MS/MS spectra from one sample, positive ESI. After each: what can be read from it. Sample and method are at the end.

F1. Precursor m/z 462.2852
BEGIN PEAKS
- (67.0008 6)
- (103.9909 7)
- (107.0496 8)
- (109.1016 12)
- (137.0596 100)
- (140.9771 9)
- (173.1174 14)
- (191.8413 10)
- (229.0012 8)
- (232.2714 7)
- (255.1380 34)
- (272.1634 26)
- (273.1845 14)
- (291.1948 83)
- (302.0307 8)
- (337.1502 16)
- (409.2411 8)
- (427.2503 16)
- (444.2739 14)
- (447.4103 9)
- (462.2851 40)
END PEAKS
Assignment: The ion is C26H40NO6+. tR 349 s.
Assigned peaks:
107.0496 = C7H7O+
109.1016 = C8H13+
137.0596 = C8H9O2+
173.1174 = C9H17O3+
255.1380 = C17H19O2+
272.1634 = C17H22NO2+
273.1845 = C18H25O2+
291.1948 = C18H27O3+
427.2503 = C26H35O5+ (loss of H2O + NH3)
444.2739 = C26H38NO5+ (loss of H2O)
462.2851 = C26H40NO6+ (precursor)

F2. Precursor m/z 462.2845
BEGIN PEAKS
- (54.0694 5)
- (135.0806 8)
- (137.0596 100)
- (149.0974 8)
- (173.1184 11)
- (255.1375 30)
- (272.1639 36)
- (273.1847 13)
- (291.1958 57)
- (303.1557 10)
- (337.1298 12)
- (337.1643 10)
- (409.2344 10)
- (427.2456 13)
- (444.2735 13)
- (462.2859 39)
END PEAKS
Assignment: The ion is C26H40NO6+. tR 348 s.
Assigned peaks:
135.0806 = C9H11O+
137.0596 = C8H9O2+
255.1375 = C17H19O2+
272.1639 = C17H22NO2+
273.1847 = C18H25O2+
291.1958 = C18H27O3+
337.1643 = C18H25O6+
444.2735 = C26H38NO5+ (loss of H2O)
462.2859 = C26H40NO6+ (precursor)

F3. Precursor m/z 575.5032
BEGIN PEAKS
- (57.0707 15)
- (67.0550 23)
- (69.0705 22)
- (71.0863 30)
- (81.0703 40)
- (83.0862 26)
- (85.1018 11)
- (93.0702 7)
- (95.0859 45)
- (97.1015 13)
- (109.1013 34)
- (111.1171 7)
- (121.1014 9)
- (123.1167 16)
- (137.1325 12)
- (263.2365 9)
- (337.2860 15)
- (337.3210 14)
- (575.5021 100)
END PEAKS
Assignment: Ion C37H67O4+, likely [M+H-H2O]+ of C37H68O5; structure open. Likely class: Glycerolipids. tR 426 s.
Assigned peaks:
57.0707 = C4H9+
67.0550 = C5H7+
69.0705 = C5H9+
71.0863 = C5H11+
81.0703 = C6H9+
83.0862 = C6H11+
85.1018 = C6H13+
93.0702 = C7H9+
95.0859 = C7H11+
97.1015 = C7H13+
109.1013 = C8H13+
111.1171 = C8H15+
121.1014 = C9H13+
123.1167 = C9H15+
137.1325 = C10H17+
263.2365 = C18H31O+
575.5021 = C37H67O4+ (precursor)

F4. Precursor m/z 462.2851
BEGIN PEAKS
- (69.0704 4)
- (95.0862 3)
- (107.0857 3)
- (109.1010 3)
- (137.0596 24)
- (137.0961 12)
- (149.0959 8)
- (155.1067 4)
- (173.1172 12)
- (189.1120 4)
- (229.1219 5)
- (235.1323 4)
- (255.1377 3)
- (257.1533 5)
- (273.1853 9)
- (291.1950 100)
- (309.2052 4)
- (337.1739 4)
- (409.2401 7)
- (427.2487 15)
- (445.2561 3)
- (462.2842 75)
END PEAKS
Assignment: The ion is C26H40NO6+. tR 352 s.
Assigned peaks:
69.0704 = C5H9+
137.0596 = C8H9O2+
137.0961 = C9H13O+
149.0959 = C10H13O+
155.1067 = C9H15O2+
173.1172 = C9H17O3+
229.1219 = C15H17O2+
257.1533 = C17H21O2+
273.1853 = C18H25O2+
291.1950 = C18H27O3+
427.2487 = C26H35O5+ (loss of H2O + NH3)
462.2842 = C26H40NO6+ (precursor)

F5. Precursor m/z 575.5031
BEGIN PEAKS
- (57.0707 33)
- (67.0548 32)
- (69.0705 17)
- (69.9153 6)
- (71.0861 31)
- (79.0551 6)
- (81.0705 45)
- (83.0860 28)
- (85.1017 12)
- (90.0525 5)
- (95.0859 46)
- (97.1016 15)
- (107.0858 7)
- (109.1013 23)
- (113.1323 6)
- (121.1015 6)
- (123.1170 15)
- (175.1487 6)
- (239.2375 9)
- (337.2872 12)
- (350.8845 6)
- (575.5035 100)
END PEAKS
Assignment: Ion C37H67O4+, likely [M+H-H2O]+ of C37H68O5; structure open. Likely class: Glycerolipids. tR 430 s.
Assigned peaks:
57.0707 = C4H9+
67.0548 = C5H7+
69.0705 = C5H9+
71.0861 = C5H11+
79.0551 = C6H7+
81.0705 = C6H9+
83.0860 = C6H11+
85.1017 = C6H13+
95.0859 = C7H11+
97.1016 = C7H13+
107.0858 = C8H11+
109.1013 = C8H13+
113.1323 = C8H17+
121.1015 = C9H13+
123.1170 = C9H15+
175.1487 = C13H19+
239.2375 = C16H31O+
575.5035 = C37H67O4+ (precursor)

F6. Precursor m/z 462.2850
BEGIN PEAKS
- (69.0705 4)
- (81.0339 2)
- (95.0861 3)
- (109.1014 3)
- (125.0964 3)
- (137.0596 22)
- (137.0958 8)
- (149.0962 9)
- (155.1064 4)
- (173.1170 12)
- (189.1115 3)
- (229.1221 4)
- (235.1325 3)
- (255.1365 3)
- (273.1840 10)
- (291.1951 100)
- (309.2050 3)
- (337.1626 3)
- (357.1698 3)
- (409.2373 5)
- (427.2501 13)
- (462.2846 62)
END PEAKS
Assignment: The ion is C26H40NO6+. tR 353 s.
Assigned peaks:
69.0705 = C5H9+
137.0596 = C8H9O2+
137.0958 = C9H13O+
149.0962 = C10H13O+
155.1064 = C9H15O2+
173.1170 = C9H17O3+
273.1840 = C18H25O2+
291.1951 = C18H27O3+
409.2373 = C26H33O4+ (loss of 2 H2O + NH3)
427.2501 = C26H35O5+ (loss of H2O + NH3)
462.2846 = C26H40NO6+ (precursor)

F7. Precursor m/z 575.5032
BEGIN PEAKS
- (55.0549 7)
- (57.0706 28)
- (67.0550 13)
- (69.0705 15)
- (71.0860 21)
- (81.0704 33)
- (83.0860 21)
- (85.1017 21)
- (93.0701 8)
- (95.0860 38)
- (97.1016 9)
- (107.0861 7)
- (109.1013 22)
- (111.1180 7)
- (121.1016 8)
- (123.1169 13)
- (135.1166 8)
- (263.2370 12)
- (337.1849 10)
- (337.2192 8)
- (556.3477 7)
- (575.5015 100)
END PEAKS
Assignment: Ion C37H67O4+, likely [M+H-H2O]+ of C37H68O5; structure open. Likely class: Glycerolipids. tR 428 s.
Assigned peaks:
55.0549 = C4H7+
57.0706 = C4H9+
67.0550 = C5H7+
69.0705 = C5H9+
71.0860 = C5H11+
81.0704 = C6H9+
83.0860 = C6H11+
85.1017 = C6H13+
93.0701 = C7H9+
95.0860 = C7H11+
97.1016 = C7H13+
107.0861 = C8H11+
109.1013 = C8H13+
121.1016 = C9H13+
123.1169 = C9H15+
135.1166 = C10H15+
263.2370 = C18H31O+
575.5015 = C37H67O4+ (precursor)

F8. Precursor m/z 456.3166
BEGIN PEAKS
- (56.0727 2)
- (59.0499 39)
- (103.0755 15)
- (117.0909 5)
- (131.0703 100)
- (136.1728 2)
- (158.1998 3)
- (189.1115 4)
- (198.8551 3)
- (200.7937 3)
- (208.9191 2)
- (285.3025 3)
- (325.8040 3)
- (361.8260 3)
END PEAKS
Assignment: Ion C21H46NO9+, likely [M+NH4]+ of C21H42O9; structure open. Likely class: Organooxygen compounds. tR 376 s.
Ranked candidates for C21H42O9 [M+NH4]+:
CC(O)COC(C)COC(C)COC(C)COC(C)COC(C)COC(C)C(=O)O (in silico) (0.15)
CC(O)COC(C)COC(C)COC(C)COC(C)COC(C)COCCC(=O)O (0.05)
other (0.80)
Assigned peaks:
59.0499 = C3H7O+
103.0755 = C5H11O2+
117.0909 = C6H13O2+
131.0703 = C6H11O3+
189.1115 = C9H17O4+

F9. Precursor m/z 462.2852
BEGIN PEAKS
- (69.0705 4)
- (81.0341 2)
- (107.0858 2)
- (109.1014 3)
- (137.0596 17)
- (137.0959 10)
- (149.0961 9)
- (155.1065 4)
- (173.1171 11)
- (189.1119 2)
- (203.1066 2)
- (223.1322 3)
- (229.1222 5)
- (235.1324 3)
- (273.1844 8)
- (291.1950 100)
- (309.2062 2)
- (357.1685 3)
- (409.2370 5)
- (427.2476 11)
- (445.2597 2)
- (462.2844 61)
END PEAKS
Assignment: The ion is C26H40NO6+. tR 354 s.
Assigned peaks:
69.0705 = C5H9+
137.0596 = C8H9O2+
137.0959 = C9H13O+
149.0961 = C10H13O+
173.1171 = C9H17O3+
229.1222 = C15H17O2+
273.1844 = C18H25O2+
291.1950 = C18H27O3+
409.2370 = C26H33O4+ (loss of 2 H2O + NH3)
427.2476 = C26H35O5+ (loss of H2O + NH3)
462.2844 = C26H40NO6+ (precursor)

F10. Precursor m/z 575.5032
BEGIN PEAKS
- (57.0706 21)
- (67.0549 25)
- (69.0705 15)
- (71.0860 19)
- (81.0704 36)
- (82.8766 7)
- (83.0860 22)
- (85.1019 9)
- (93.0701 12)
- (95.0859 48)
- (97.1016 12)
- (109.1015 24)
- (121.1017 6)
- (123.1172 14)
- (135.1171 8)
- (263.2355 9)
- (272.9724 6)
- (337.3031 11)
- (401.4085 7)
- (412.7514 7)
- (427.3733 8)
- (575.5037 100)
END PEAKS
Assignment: Ion C37H67O4+, likely [M+H-H2O]+ of C37H68O5; structure open. Likely class: Glycerolipids. tR 430 s.
Assigned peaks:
57.0706 = C4H9+
67.0549 = C5H7+
69.0705 = C5H9+
71.0860 = C5H11+
81.0704 = C6H9+
83.0860 = C6H11+
85.1019 = C6H13+
93.0701 = C7H9+
95.0859 = C7H11+
97.1016 = C7H13+
109.1015 = C8H13+
121.1017 = C9H13+
123.1172 = C9H15+
135.1171 = C10H15+
575.5037 = C37H67O4+ (precursor)

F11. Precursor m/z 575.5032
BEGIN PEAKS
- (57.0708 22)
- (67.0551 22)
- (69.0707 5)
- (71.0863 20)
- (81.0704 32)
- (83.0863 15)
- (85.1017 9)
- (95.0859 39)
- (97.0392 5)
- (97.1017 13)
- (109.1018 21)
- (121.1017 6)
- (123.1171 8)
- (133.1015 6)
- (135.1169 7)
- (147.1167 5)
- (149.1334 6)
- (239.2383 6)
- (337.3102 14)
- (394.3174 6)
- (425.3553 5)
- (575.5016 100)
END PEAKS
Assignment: Ion C37H67O4+, likely [M+H-H2O]+ of C37H68O5; structure open. Likely class: Glycerolipids. tR 429 s.
Assigned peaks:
57.0708 = C4H9+
67.0551 = C5H7+
69.0707 = C5H9+
71.0863 = C5H11+
81.0704 = C6H9+
83.0863 = C6H11+
85.1017 = C6H13+
95.0859 = C7H11+
97.1017 = C7H13+
109.1018 = C8H13+
121.1017 = C9H13+
123.1171 = C9H15+
133.1015 = C10H13+
135.1169 = C10H15+
147.1167 = C11H15+
149.1334 = C11H17+
239.2383 = C16H31O+
337.3102 = C22H41O2+
575.5016 = C37H67O4+ (precursor)

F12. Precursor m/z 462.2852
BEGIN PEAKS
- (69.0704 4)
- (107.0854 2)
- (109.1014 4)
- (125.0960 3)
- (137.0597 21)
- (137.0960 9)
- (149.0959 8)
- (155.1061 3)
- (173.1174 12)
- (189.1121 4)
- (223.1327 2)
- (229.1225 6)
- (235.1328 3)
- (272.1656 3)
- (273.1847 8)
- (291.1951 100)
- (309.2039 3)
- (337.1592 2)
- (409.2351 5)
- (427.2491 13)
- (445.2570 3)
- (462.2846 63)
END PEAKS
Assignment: The ion is C26H40NO6+. tR 352 s.
Assigned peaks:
69.0704 = C5H9+
137.0597 = C8H9O2+
137.0960 = C9H13O+
149.0959 = C10H13O+
173.1174 = C9H17O3+
229.1225 = C15H17O2+
273.1847 = C18H25O2+
291.1951 = C18H27O3+
427.2491 = C26H35O5+ (loss of H2O + NH3)
462.2846 = C26H40NO6+ (precursor)

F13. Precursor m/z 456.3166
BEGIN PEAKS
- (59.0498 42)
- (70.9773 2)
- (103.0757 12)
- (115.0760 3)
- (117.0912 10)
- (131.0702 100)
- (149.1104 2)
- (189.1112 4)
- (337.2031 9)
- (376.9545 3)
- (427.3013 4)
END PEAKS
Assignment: Ion C21H46NO9+, likely [M+NH4]+ of C21H42O9; structure open. Likely class: Organooxygen compounds. tR 375 s.
Ranked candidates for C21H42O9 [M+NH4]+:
CC(O)COC(C)COC(C)COC(C)COC(C)COC(C)COC(C)C(=O)O (in silico) (0.15)
CC(O)COC(C)COC(C)COC(C)COC(C)COC(C)COCCC(=O)O (0.05)
other (0.80)
Assigned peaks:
59.0498 = C3H7O+
103.0757 = C5H11O2+
117.0912 = C6H13O2+
131.0702 = C6H11O3+

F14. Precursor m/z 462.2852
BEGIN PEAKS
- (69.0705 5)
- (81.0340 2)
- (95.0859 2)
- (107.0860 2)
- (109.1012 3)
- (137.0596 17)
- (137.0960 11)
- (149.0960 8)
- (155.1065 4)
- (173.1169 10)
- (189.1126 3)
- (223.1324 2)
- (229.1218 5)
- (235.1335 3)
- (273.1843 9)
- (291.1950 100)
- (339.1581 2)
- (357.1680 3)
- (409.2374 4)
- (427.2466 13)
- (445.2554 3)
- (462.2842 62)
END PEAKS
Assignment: The ion is C26H40NO6+. tR 354 s.
Assigned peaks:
69.0705 = C5H9+
137.0596 = C8H9O2+
137.0960 = C9H13O+
149.0960 = C10H13O+
155.1065 = C9H15O2+
173.1169 = C9H17O3+
229.1218 = C15H17O2+
273.1843 = C18H25O2+
291.1950 = C18H27O3+
409.2374 = C26H33O4+ (loss of 2 H2O + NH3)
427.2466 = C26H35O5+ (loss of H2O + NH3)
462.2842 = C26H40NO6+ (precursor)

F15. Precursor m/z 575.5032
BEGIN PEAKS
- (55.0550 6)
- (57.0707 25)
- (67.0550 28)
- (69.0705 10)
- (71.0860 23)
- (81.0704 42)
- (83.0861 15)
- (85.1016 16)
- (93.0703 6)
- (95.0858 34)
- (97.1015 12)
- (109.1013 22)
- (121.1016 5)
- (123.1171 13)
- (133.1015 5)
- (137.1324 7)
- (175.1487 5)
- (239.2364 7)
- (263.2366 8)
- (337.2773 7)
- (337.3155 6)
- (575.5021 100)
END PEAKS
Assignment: Ion C37H67O4+, likely [M+H-H2O]+ of C37H68O5; structure open. Likely class: Glycerolipids. tR 432 s.
Assigned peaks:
55.0550 = C4H7+
57.0707 = C4H9+
67.0550 = C5H7+
69.0705 = C5H9+
71.0860 = C5H11+
81.0704 = C6H9+
83.0861 = C6H11+
85.1016 = C6H13+
93.0703 = C7H9+
95.0858 = C7H11+
97.1015 = C7H13+
109.1013 = C8H13+
121.1016 = C9H13+
123.1171 = C9H15+
133.1015 = C10H13+
137.1324 = C10H17+
175.1487 = C13H19+
239.2364 = C16H31O+
263.2366 = C18H31O+
575.5021 = C37H67O4+ (precursor)

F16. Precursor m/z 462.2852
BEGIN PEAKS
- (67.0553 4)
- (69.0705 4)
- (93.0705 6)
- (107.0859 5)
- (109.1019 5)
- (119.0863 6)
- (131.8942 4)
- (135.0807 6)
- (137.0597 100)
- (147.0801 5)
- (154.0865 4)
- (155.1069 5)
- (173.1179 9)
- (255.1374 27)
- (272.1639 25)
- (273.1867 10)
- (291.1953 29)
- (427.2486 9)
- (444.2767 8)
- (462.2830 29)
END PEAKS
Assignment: The ion is C26H40NO6+. tR 348 s.
Assigned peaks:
93.0705 = C7H9+
107.0859 = C8H11+
109.1019 = C8H13+
119.0863 = C9H11+
135.0807 = C9H11O+
137.0597 = C8H9O2+
147.0801 = C10H11O+
154.0865 = C8H12NO2+
155.1069 = C9H15O2+
173.1179 = C9H17O3+
255.1374 = C17H19O2+
272.1639 = C17H22NO2+
291.1953 = C18H27O3+
427.2486 = C26H35O5+ (loss of H2O + NH3)
444.2767 = C26H38NO5+ (loss of H2O)
462.2830 = C26H40NO6+ (precursor)

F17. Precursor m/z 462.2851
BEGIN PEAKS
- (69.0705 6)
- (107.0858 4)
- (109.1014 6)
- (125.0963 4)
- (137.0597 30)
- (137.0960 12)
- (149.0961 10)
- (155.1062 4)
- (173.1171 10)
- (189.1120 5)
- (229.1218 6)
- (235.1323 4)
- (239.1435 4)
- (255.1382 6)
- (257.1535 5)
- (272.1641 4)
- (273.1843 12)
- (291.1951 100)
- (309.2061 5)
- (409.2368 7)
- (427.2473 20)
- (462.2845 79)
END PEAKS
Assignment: The ion is C26H40NO6+. tR 350 s.
Assigned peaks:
69.0705 = C5H9+
107.0858 = C8H11+
109.1014 = C8H13+
125.0963 = C8H13O+
137.0597 = C8H9O2+
137.0960 = C9H13O+
149.0961 = C10H13O+
155.1062 = C9H15O2+
173.1171 = C9H17O3+
189.1120 = C9H17O4+
229.1218 = C15H17O2+
255.1382 = C17H19O2+
257.1535 = C17H21O2+
273.1843 = C18H25O2+
291.1951 = C18H27O3+
309.2061 = C18H29O4+
409.2368 = C26H33O4+ (loss of 2 H2O + NH3)
427.2473 = C26H35O5+ (loss of H2O + NH3)
462.2845 = C26H40NO6+ (precursor)

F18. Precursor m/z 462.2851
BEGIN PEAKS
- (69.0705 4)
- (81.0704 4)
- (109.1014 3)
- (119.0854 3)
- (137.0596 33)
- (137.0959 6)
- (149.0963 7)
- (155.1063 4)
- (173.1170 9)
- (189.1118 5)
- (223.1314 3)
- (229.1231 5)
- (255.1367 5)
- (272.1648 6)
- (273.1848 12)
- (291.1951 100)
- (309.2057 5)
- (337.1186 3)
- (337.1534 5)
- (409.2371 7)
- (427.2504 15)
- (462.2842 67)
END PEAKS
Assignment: The ion is C26H40NO6+. tR 349 s.
Assigned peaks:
81.0704 = C6H9+
137.0596 = C8H9O2+
137.0959 = C9H13O+
149.0963 = C10H13O+
173.1170 = C9H17O3+
189.1118 = C9H17O4+
229.1231 = C15H17O2+
272.1648 = C17H22NO2+
273.1848 = C18H25O2+
291.1951 = C18H27O3+
309.2057 = C18H29O4+
409.2371 = C26H33O4+ (loss of 2 H2O + NH3)
427.2504 = C26H35O5+ (loss of H2O + NH3)
462.2842 = C26H40NO6+ (precursor)

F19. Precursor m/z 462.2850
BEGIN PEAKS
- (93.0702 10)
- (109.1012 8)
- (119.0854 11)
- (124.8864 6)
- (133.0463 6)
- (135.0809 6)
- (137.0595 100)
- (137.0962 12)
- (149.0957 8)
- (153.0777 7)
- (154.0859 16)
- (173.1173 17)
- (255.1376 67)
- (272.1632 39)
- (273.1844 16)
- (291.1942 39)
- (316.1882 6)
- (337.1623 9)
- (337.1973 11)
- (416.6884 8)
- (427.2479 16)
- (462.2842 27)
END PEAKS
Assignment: The ion is C26H40NO6+. tR 358 s.
Assigned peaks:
93.0702 = C7H9+
109.1012 = C8H13+
119.0854 = C9H11+
135.0809 = C9H11O+
137.0595 = C8H9O2+
137.0962 = C9H13O+
149.0957 = C10H13O+
154.0859 = C8H12NO2+
173.1173 = C9H17O3+
255.1376 = C17H19O2+
273.1844 = C18H25O2+
427.2479 = C26H35O5+ (loss of H2O + NH3)
462.2842 = C26H40NO6+ (precursor)

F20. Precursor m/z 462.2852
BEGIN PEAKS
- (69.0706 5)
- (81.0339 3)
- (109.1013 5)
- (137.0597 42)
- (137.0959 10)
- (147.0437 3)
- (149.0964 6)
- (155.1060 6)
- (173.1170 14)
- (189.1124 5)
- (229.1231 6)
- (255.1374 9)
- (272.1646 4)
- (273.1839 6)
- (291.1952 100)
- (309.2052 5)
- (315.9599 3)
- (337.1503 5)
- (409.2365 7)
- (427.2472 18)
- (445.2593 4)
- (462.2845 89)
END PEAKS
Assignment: The ion is C26H40NO6+. tR 351 s.
Assigned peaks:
69.0706 = C5H9+
109.1013 = C8H13+
137.0597 = C8H9O2+
137.0959 = C9H13O+
149.0964 = C10H13O+
155.1060 = C9H15O2+
173.1170 = C9H17O3+
189.1124 = C9H17O4+
229.1231 = C15H17O2+
255.1374 = C17H19O2+
273.1839 = C18H25O2+
291.1952 = C18H27O3+
309.2052 = C18H29O4+
409.2365 = C26H33O4+ (loss of 2 H2O + NH3)
427.2472 = C26H35O5+ (loss of H2O + NH3)
462.2845 = C26H40NO6+ (precursor)

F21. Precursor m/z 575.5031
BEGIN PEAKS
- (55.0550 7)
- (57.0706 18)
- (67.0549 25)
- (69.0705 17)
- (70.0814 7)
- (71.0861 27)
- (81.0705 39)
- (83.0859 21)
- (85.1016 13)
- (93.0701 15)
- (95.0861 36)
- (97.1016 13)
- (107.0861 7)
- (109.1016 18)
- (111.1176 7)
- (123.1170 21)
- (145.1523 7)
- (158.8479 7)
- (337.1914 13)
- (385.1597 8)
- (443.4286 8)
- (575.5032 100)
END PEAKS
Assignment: Ion C37H67O4+, likely [M+H-H2O]+ of C37H68O5; structure open. Likely class: Glycerolipids. tR 422 s.
Assigned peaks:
55.0550 = C4H7+
57.0706 = C4H9+
67.0549 = C5H7+
69.0705 = C5H9+
71.0861 = C5H11+
81.0705 = C6H9+
83.0859 = C6H11+
85.1016 = C6H13+
93.0701 = C7H9+
95.0861 = C7H11+
97.1016 = C7H13+
107.0861 = C8H11+
109.1016 = C8H13+
111.1176 = C8H15+
123.1170 = C9H15+
575.5032 = C37H67O4+ (precursor)

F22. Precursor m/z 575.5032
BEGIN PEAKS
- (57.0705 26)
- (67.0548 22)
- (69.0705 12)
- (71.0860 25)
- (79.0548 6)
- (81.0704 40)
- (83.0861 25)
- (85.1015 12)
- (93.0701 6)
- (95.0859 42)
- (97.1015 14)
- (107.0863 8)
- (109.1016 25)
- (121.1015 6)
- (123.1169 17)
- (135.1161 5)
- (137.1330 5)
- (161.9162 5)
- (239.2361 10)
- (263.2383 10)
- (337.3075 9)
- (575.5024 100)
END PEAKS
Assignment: Ion C37H67O4+, likely [M+H-H2O]+ of C37H68O5; structure open. Likely class: Glycerolipids. tR 431 s.
Assigned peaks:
57.0705 = C4H9+
67.0548 = C5H7+
69.0705 = C5H9+
71.0860 = C5H11+
79.0548 = C6H7+
81.0704 = C6H9+
83.0861 = C6H11+
85.1015 = C6H13+
93.0701 = C7H9+
95.0859 = C7H11+
97.1015 = C7H13+
107.0863 = C8H11+
109.1016 = C8H13+
121.1015 = C9H13+
123.1169 = C9H15+
135.1161 = C10H15+
137.1330 = C10H17+
239.2361 = C16H31O+
263.2383 = C18H31O+
575.5024 = C37H67O4+ (precursor)

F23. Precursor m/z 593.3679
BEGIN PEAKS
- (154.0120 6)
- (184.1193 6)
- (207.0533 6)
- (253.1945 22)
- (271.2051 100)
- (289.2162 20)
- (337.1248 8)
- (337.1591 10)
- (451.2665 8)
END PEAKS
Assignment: Ion C33H53O9+, likely [M+H]+ of C33H52O9; structure open. Likely class: Steroids and steroid derivatives. tR 347 s.
Assigned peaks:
253.1945 = C19H25+
271.2051 = C19H27O+
289.2162 = C19H29O2+

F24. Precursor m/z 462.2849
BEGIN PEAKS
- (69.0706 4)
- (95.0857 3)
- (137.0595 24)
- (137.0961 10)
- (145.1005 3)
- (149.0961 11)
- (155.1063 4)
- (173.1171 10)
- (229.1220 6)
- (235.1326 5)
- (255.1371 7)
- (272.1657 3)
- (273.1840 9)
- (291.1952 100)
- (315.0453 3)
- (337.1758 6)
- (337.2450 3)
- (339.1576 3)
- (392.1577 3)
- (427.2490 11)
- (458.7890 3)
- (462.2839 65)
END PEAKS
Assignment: The ion is C26H40NO6+. tR 355 s.
Assigned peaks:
69.0706 = C5H9+
137.0595 = C8H9O2+
137.0961 = C9H13O+
149.0961 = C10H13O+
173.1171 = C9H17O3+
229.1220 = C15H17O2+
235.1326 = C14H19O3+
255.1371 = C17H19O2+
273.1840 = C18H25O2+
291.1952 = C18H27O3+
427.2490 = C26H35O5+ (loss of H2O + NH3)
462.2839 = C26H40NO6+ (precursor)

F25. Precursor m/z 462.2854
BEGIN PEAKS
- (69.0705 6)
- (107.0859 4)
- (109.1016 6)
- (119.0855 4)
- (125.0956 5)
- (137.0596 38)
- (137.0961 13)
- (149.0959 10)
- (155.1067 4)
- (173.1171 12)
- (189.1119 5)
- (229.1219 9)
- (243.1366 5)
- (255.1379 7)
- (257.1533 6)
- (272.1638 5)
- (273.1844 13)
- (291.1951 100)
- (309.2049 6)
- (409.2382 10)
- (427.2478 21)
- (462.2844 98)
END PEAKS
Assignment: The ion is C26H40NO6+. tR 351 s.
Assigned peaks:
69.0705 = C5H9+
107.0859 = C8H11+
109.1016 = C8H13+
125.0956 = C8H13O+
137.0596 = C8H9O2+
137.0961 = C9H13O+
149.0959 = C10H13O+
173.1171 = C9H17O3+
189.1119 = C9H17O4+
229.1219 = C15H17O2+
255.1379 = C17H19O2+
257.1533 = C17H21O2+
272.1638 = C17H22NO2+
273.1844 = C18H25O2+
291.1951 = C18H27O3+
309.2049 = C18H29O4+
409.2382 = C26H33O4+ (loss of 2 H2O + NH3)
427.2478 = C26H35O5+ (loss of H2O + NH3)
462.2844 = C26H40NO6+ (precursor)

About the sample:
Source: Aloiampelos ciliaris
Acquired on: Orbitrap Fusion
Material: flower
Setting: botanical garden, adult live plants
Data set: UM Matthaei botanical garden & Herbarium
Tags: Plant peptides
